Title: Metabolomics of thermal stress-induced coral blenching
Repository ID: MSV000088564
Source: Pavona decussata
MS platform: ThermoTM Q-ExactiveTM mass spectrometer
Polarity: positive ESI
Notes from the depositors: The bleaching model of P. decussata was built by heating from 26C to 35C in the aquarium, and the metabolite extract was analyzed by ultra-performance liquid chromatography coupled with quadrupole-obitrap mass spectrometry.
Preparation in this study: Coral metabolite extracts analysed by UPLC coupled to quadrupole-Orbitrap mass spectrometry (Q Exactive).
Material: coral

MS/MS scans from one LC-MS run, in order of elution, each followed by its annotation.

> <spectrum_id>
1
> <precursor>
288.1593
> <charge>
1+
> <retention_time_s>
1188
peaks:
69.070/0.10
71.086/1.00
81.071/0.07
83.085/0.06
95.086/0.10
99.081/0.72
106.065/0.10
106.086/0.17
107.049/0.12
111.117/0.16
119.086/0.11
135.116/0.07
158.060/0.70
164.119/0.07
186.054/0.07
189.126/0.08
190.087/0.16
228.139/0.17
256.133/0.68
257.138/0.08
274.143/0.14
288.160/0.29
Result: C17H22NO3+; most likely C17H21NO3 as [M+H]+. No structure assigned.
Annotated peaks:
- 69.070 C5H9+
- 71.086 C5H11+
- 81.071 C6H9+
- 83.085 C6H11+
- 95.086 C7H11+
- 99.081 C6H11O+
- 106.065 C7H8N+
- 106.086 C4H12NO2+
- 107.049 C7H7O+
- 111.117 C8H15+
- 119.086 C9H11+
- 135.116 C10H15+
- 158.060 C10H8NO+
- 190.087 C11H12NO2+ (loss of C6H10O)
- 228.139 C15H18NO+ (loss of C2H4O2)
- 256.133 C16H18NO2+ (loss of CH4O)
- 274.143 C16H20NO3+ (loss of CH2)
- 288.160 C17H22NO3+ precursor

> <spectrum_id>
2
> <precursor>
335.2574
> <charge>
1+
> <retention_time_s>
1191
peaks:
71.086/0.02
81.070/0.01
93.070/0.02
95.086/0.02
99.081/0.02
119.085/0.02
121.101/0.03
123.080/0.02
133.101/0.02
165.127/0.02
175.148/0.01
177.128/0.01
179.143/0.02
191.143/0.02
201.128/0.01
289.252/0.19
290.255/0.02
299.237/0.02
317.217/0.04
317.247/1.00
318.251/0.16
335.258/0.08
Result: Composition C21H35O3+; not identified further.
Annotated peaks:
- 289.252 C20H33O+ (loss of CH2O2)
- 317.247 C21H33O2+ (loss of H2O)
- 335.258 C21H35O3+ precursor

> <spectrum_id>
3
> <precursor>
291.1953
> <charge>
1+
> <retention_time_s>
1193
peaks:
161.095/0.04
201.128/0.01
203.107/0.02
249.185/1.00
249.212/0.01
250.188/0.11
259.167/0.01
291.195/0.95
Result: Composition C18H27O3+; not identified further.
Annotated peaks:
- 161.095 C11H13O+
- 249.185 C16H25O2+ (loss of C2H2O)
- 291.195 C18H27O3+ precursor

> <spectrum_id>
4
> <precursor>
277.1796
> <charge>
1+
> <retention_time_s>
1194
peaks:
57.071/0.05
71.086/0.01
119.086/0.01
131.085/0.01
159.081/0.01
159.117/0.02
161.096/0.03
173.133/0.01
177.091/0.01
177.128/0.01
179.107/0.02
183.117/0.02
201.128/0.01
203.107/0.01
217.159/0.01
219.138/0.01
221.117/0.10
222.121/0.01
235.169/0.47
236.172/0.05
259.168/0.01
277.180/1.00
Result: Composition C17H25O3+; not identified further.
Annotated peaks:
- 57.071 C4H9+
- 159.117 C12H15+
- 161.096 C11H13O+
- 183.117 C14H15+ (loss of C3H10O3)
- 221.117 C13H17O3+ (loss of C4H8)
- 235.169 C15H23O2+ (loss of C2H2O)
- 277.180 C17H25O3+ precursor

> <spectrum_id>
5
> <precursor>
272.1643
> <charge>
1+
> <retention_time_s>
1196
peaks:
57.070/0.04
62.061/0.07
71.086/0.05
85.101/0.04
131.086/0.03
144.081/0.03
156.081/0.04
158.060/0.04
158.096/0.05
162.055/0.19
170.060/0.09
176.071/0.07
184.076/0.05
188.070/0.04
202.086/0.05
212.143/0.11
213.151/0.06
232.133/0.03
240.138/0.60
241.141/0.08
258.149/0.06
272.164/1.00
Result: Composition C17H22NO2+; not identified further.
Annotated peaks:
- 57.070 C4H9+
- 62.061 C2H8NO+
- 71.086 C5H11+
- 85.101 C6H13+
- 131.086 C10H11+
- 144.081 C10H10N+
- 156.081 C11H10N+
- 158.060 C10H8NO+
- 158.096 C11H12N+
- 162.055 C9H8NO2+
- 170.060 C11H8NO+
- 176.071 C10H10NO2+ (loss of C7H12)
- 184.076 C12H10NO+ (loss of C5H12O)
- 188.070 C11H10NO2+ (loss of C6H12)
- 202.086 C12H12NO2+ (loss of C5H10)
- 212.143 C15H18N+ (loss of C2H4O2)
- 213.151 C15H19N+•
- 232.133 C14H18NO2+ (loss of C3H4)
- 240.138 C16H18NO+ (loss of CH4O)
- 258.149 C16H20NO2+ (loss of CH2)
- 272.164 C17H22NO2+ precursor
